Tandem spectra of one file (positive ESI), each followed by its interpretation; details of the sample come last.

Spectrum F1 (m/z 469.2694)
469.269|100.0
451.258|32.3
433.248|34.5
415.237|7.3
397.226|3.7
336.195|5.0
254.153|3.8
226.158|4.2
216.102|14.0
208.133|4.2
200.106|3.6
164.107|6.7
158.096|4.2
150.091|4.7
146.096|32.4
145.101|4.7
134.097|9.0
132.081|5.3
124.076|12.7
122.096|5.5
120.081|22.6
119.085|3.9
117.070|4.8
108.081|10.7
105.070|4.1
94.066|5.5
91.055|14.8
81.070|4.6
Ion formula C27H37N2O5+; adduct and structure open. RT = 2.1 min.
Annotated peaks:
- 81.070 C6H9+
- 91.055 C7H7+
- 94.066 C6H8N+
- 105.070 C8H9+
- 108.081 C7H10N+
- 117.070 C9H9+
- 119.085 C9H11+
- 120.081 C8H10N+
- 122.096 C8H12N+
- 124.076 C7H10NO+
- 132.081 C9H10N+
- 134.097 C9H12N+
- 145.101 C11H13+
- 146.096 C10H12N+
- 150.091 C9H12NO+
- 158.096 C11H12N+
- 164.107 C10H14NO+
- 208.133 C12H18NO2+
- 216.102 C13H14NO2+
- 336.195 C19H28O5+•
- 397.226 C24H31NO4+•
- 415.237 C27H31N2O2+
- 433.248 C27H33N2O3+
- 469.269 C27H37N2O5+ (precursor)

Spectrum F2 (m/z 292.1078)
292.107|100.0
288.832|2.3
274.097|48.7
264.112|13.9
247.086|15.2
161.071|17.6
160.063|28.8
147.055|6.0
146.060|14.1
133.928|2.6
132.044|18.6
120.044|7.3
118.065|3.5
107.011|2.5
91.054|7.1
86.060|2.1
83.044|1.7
Ion C17H14N3O2+, likely [M+H]+ of C17H13N3O2; structure open. RT = 2.1 min.
Ranked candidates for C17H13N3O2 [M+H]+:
- O=C1Nc2ccccc2C1Cc1nc2ccccc2c(=O)[nH]1 (in silico): 0.16
- O=c1c2ccccc2nc2n1C1Nc3ccccc3C1(O)C2: 0.05
- something else: 0.79
Annotated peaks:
- 91.054 C7H7+
- 118.065 C8H8N+
- 120.044 C7H6NO+
- 132.044 C8H6NO+
- 146.060 C9H8NO+
- 147.055 C8H7N2O+
- 160.063 C9H8N2O+•
- 161.071 C9H9N2O+
- 274.097 C17H12N3O+
- 292.107 C17H14N3O2+ (precursor)

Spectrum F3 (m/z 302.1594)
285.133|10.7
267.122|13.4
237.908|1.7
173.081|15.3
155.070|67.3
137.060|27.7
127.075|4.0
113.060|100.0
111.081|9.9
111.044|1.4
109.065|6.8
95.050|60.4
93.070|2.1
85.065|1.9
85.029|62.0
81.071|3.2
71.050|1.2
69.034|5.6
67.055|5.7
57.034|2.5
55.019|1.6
Ion C14H24NO6+, likely [M+NH4]+ of C14H20O6; structure open. RT = 2.1 min.
Ranked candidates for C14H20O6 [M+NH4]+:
- 10-epi-colletodiol, CC1CC=CC(=O)OC(C)CC(O)C(O)C=CC(=O)O1: 0.21
- Clonostachydiol, CC1CCC(O)C=CC(=O)OC(C)C(O)C=CC(=O)O1: 0.05
- something else: 0.74
Annotated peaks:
- 67.055 C5H7+
- 69.034 C4H5O+
- 85.029 C4H5O2+
- 95.050 C6H7O+
- 109.065 C7H9O+
- 111.081 C7H11O+
- 113.060 C6H9O2+
- 137.060 C8H9O2+
- 155.070 C8H11O3+
- 173.081 C8H13O4+
- 267.122 C14H19O5+

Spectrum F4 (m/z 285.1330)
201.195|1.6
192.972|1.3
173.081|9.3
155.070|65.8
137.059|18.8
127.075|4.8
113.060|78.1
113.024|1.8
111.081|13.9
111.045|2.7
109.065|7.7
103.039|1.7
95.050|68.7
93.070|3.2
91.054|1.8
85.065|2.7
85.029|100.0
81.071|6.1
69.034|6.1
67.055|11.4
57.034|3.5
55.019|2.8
Ion C14H21O6+, likely [M+H]+ of C14H20O6; structure open. RT = 2.1 min.
Ranked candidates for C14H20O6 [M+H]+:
- 10-epi-colletodiol, CC1CC=CC(=O)OC(C)CC(O)C(O)C=CC(=O)O1: 0.34
- Clonostachydiol, CC1CCC(O)C=CC(=O)OC(C)C(O)C=CC(=O)O1: 0.05
- something else: 0.61
Annotated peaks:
- 67.055 C5H7+
- 69.034 C4H5O+
- 81.071 C6H9+
- 85.029 C4H5O2+
- 95.050 C6H7O+
- 109.065 C7H9O+
- 111.081 C7H11O+
- 113.060 C6H9O2+
- 127.075 C7H11O2+
- 137.059 C8H9O2+
- 155.070 C8H11O3+
- 173.081 C8H13O4+

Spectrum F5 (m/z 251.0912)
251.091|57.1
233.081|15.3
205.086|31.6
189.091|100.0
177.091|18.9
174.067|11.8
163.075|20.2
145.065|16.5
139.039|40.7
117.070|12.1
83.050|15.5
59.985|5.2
Ion C13H15O5+, likely [M+H]+ of C13H14O5; structure open. RT = 2.2 min.
Annotated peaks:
- 83.050 C5H7O+
- 117.070 C9H9+
- 139.039 C7H7O3+
- 145.065 C10H9O+
- 163.075 C10H11O2+
- 177.091 C11H13O2+
- 189.091 C12H13O2+
- 205.086 C12H13O3+
- 233.081 C13H13O4+
- 251.091 C13H15O5+ (precursor)

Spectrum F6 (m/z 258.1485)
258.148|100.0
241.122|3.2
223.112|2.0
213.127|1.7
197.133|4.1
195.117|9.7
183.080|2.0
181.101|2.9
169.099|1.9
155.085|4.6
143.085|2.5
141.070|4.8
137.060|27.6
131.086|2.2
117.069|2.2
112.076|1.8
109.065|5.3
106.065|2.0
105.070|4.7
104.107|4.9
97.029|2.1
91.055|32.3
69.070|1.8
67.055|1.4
Ion formula C16H20NO2+; adduct and structure open. RT = 2.2 min.
Annotated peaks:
- 67.055 C5H7+
- 69.070 C5H9+
- 91.055 C7H7+
- 97.029 C5H5O2+
- 104.107 C5H14NO+
- 105.070 C8H9+
- 106.065 C7H8N+
- 109.065 C7H9O+
- 112.076 C6H10NO+
- 117.069 C9H9+
- 131.086 C10H11+
- 137.060 C8H9O2+
- 141.070 C11H9+
- 143.085 C11H11+
- 155.085 C12H11+
- 181.101 C14H13+
- 195.117 C15H15+
- 197.133 C15H17+
- 223.112 C16H15O+
- 241.122 C16H17O2+
- 258.148 C16H20NO2+ (precursor)

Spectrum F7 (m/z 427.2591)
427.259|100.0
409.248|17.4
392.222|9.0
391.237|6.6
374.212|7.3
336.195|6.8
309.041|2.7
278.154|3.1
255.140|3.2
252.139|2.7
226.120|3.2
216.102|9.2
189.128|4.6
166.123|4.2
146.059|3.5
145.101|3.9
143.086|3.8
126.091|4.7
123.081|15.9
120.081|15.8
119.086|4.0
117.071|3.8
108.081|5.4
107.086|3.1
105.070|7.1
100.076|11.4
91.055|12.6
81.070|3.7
Best ion formula, uncertain: C25H35N2O4+. RT = 2.3 min.
Annotated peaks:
- 81.070 C6H9+
- 91.055 C7H7+
- 100.076 C5H10NO+
- 105.070 C8H9+
- 107.086 C8H11+
- 108.081 C7H10N+
- 117.071 C9H9+
- 119.086 C9H11+
- 120.081 C8H10N+
- 123.081 C8H11O+
- 126.091 C7H12NO+
- 143.086 C11H11+
- 145.101 C11H13+
- 146.059 C9H8NO+
- 166.123 C10H16NO+
- 189.128 C13H17O+
- 216.102 C13H14NO2+
- 226.120 C12H18O4+•
- 252.139 C17H18NO+
- 278.154 C19H20NO+
- 336.195 C22H26NO2+
- 374.212 C25H28NO2+
- 392.222 C25H30NO3+
- 409.248 C25H33N2O3+
- 427.259 C25H35N2O4+ (precursor)

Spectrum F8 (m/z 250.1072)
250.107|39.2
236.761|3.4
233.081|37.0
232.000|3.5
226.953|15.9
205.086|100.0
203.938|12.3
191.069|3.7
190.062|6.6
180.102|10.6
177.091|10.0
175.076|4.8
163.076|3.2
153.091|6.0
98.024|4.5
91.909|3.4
Best ion formula, uncertain: C13H16NO4+. RT = 2.3 min.
Annotated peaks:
- 98.024 C4H4NO2+
- 153.091 C9H13O2+
- 175.076 C11H11O2+
- 177.091 C11H13O2+
- 180.102 C10H14NO2+
- 205.086 C12H13O3+
- 233.081 C13H13O4+
- 250.107 C13H16NO4+ (precursor)

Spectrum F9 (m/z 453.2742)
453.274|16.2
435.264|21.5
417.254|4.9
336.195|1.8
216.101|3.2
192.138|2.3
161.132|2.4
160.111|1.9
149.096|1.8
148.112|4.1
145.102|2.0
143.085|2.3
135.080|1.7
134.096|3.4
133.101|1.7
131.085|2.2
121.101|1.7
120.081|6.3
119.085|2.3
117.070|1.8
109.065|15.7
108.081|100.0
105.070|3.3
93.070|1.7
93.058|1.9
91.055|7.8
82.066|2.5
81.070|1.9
Best ion formula, uncertain: C27H37N2O4+. RT = 2.4 min.
Annotated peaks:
- 91.055 C7H7+
- 108.081 C7H10N+
- 109.065 C7H9O+
- 120.081 C8H10N+
- 148.112 C10H14N+
- 417.254 C27H33N2O2+
- 435.264 C27H35N2O3+
- 453.274 C27H37N2O4+ (precursor)

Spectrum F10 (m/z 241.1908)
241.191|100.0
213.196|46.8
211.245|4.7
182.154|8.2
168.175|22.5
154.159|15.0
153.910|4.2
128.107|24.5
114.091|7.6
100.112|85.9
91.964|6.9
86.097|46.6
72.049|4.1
Ion C13H25N2O2+, likely [M+H]+ of C13H24N2O2; structure open. RT = 2.4 min.
Ranked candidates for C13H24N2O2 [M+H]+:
- 1-methyl-3,6-bis(2-methylpropyl)piperazine-2,5-dione, CC(C)CC1NC(=O)C(CC(C)C)N(C)C1=O: 0.35
- CCC(C)C1NC(=O)C(CC(C)C)N(C)C1=O: 0.05
- CCC(C)C1C(=O)NC(CC(C)C)C(=O)N1C: 0.05
- something else: 0.55
Annotated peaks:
- 86.097 C5H12N+
- 100.112 C6H14N+
- 114.091 C6H12NO+
- 128.107 C7H14NO+
- 154.159 C10H20N+
- 168.175 C11H22N+
- 182.154 C11H20NO+
- 241.191 C13H25N2O2+ (precursor)

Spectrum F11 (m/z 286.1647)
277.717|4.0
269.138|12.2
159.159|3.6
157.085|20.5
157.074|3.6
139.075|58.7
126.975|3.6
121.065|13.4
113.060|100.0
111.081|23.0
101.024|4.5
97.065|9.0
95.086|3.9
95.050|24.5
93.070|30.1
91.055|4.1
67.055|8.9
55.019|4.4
Ion formula C14H24NO5+; adduct and structure open. RT = 2.5 min.
Annotated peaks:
- 55.019 C3H3O+
- 67.055 C5H7+
- 91.055 C7H7+
- 93.070 C7H9+
- 95.050 C6H7O+
- 97.065 C6H9O+
- 101.024 C4H5O3+
- 111.081 C7H11O+
- 113.060 C6H9O2+
- 121.065 C8H9O+
- 139.075 C8H11O2+
- 269.138 C14H21O5+

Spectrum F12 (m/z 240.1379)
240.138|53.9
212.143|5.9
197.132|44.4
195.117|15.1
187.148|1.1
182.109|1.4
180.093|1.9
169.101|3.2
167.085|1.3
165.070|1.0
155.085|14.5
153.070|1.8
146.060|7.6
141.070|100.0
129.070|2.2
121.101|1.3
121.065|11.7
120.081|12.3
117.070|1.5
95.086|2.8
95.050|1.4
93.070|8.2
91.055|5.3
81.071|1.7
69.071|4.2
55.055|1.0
Ion formula C16H18NO+; adduct and structure open. RT = 2.5 min.
Annotated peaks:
- 69.071 C5H9+
- 91.055 C7H7+
- 93.070 C7H9+
- 120.081 C8H10N+
- 121.065 C8H9O+
- 141.070 C11H9+
- 146.060 C9H8NO+
- 155.085 C12H11+
- 195.117 C15H15+
- 197.132 C15H17+
- 240.138 C16H18NO+ (precursor)

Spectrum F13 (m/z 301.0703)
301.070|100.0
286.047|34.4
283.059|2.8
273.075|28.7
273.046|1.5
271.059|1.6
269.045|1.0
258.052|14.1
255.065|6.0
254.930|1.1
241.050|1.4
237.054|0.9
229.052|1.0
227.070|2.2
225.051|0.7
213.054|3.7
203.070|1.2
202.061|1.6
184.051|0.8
Ion formula C16H13O6+; adduct and structure open. RT = 2.5 min.
Annotated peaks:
- 241.050 C14H9O4+
- 255.065 C15H11O4+
- 258.052 C14H10O5+•
- 286.047 C15H10O6+•
- 301.070 C16H13O6+ (precursor)

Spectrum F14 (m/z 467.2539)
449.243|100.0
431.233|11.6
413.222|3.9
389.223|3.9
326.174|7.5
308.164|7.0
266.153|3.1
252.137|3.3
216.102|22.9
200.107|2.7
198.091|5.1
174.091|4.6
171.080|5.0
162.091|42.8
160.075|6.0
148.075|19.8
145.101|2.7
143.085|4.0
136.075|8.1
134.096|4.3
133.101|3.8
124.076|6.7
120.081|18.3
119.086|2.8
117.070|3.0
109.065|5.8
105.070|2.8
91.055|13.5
Ion C27H35N2O5+, likely [M+H]+ of C27H34N2O5; structure open. RT = 2.5 min.
Annotated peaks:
- 91.055 C7H7+
- 109.065 C7H9O+
- 120.081 C8H10N+
- 124.076 C7H10NO+
- 134.096 C9H12N+
- 136.075 C8H10NO+
- 143.085 C11H11+
- 148.075 C9H10NO+
- 160.075 C10H10NO+
- 162.091 C10H12NO+
- 174.091 C11H12NO+
- 198.091 C13H12NO+
- 216.102 C13H14NO2+
- 431.233 C27H31N2O3+
- 449.243 C27H33N2O4+

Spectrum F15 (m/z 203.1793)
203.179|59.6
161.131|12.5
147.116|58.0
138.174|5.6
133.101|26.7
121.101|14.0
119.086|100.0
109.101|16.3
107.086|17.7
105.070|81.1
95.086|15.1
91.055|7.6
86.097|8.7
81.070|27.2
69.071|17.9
Ion formula C15H23+; adduct and structure open. RT = 2.5 min.
Annotated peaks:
- 69.071 C5H9+
- 81.070 C6H9+
- 91.055 C7H7+
- 95.086 C7H11+
- 105.070 C8H9+
- 107.086 C8H11+
- 109.101 C8H13+
- 119.086 C9H11+
- 121.101 C9H13+
- 133.101 C10H13+
- 147.116 C11H15+
- 203.179 C15H23+ (precursor)

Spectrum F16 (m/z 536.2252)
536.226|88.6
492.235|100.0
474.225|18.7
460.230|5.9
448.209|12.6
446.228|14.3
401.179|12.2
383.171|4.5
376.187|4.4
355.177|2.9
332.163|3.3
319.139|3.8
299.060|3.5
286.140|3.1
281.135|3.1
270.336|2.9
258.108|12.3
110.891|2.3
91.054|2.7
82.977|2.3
Ion C28H35NNaO8+, likely [M+Na]+ of C28H35NO8; structure open. RT = 2.6 min.
Ranked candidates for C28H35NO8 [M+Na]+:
- CC1CC=CC2C(O)C(C)(O)C(C)C3C(Cc4ccccc4)NC(=O)C23OC(=O)OC=CC(C)(O)C1=O (in silico): 0.10
- something else: 0.90
Annotated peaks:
- 383.171 C19H27O8+
- 474.225 C27H33NNaO5+
- 492.235 C27H35NNaO6+
- 536.226 C28H35NNaO8+ (precursor)

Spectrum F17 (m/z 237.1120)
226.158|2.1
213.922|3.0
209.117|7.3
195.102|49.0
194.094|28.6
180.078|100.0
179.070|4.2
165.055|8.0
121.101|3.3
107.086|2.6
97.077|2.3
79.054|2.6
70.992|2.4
Ion formula C13H17O4+; adduct and structure open. RT = 2.6 min.
Annotated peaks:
- 165.055 C9H9O3+
- 180.078 C10H12O3+•
- 194.094 C11H14O3+•
- 195.102 C11H15O3+

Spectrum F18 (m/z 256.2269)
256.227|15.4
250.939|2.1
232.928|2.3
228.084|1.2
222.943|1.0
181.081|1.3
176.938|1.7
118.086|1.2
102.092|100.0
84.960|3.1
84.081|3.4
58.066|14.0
Ion C15H30NO2+, likely [M+H]+ of C15H29NO2; structure open. RT = 2.6 min.
Ranked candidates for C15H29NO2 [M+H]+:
- CN(C)CC1COC2(CCC(C(C)(C)C)CC2)O1: 0.18
- CCNCC1COC2(CCC(C(C)(C)C)CC2)O1: 0.16
- something else: 0.66
Annotated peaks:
- 58.066 C3H8N+
- 102.092 C5H12NO+
- 256.227 C15H30NO2+ (precursor)

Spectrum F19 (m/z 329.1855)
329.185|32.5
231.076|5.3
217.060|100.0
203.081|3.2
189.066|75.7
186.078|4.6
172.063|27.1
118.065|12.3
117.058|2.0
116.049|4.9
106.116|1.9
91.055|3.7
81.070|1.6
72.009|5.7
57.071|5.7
Ion C19H25N2O3+, likely [M+H]+ of C19H24N2O3; structure open. RT = 2.6 min.
Annotated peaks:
- 57.071 C4H9+
- 72.009 C2H2NO2+
- 116.049 C8H6N+
- 118.065 C8H8N+
- 172.063 C10H8N2O+•
- 189.066 C10H9N2O2+
- 217.060 C11H9N2O3+
- 231.076 C12H11N2O3+
- 329.185 C19H25N2O3+ (precursor)

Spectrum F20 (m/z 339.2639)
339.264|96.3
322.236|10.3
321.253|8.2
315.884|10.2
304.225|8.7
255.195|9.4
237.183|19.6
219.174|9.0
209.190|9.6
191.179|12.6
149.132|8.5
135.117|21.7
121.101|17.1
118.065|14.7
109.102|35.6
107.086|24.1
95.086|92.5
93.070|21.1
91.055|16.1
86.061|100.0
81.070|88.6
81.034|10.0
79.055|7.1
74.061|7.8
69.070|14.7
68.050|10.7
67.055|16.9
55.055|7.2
Best ion formula, uncertain: C19H35N2O3+. RT = 2.6 min.
Annotated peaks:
- 55.055 C4H7+
- 67.055 C5H7+
- 68.050 C4H6N+
- 69.070 C5H9+
- 74.061 C3H8NO+
- 79.055 C6H7+
- 81.034 C5H5O+
- 81.070 C6H9+
- 86.061 C4H8NO+
- 91.055 C7H7+
- 93.070 C7H9+
- 95.086 C7H11+
- 107.086 C8H11+
- 109.102 C8H13+
- 118.065 C8H8N+
- 121.101 C9H13+
- 135.117 C10H15+
- 149.132 C11H17+
- 191.179 C14H23+
- 209.190 C14H25O+
- 255.195 C15H27O3+
- 339.264 C19H35N2O3+ (precursor)

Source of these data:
Sample origin: Solanum tuberosum
Instrument: Orbitrap
Extract: methanol with 1% acetic acid
Material: tuber skin (periderm)
Repository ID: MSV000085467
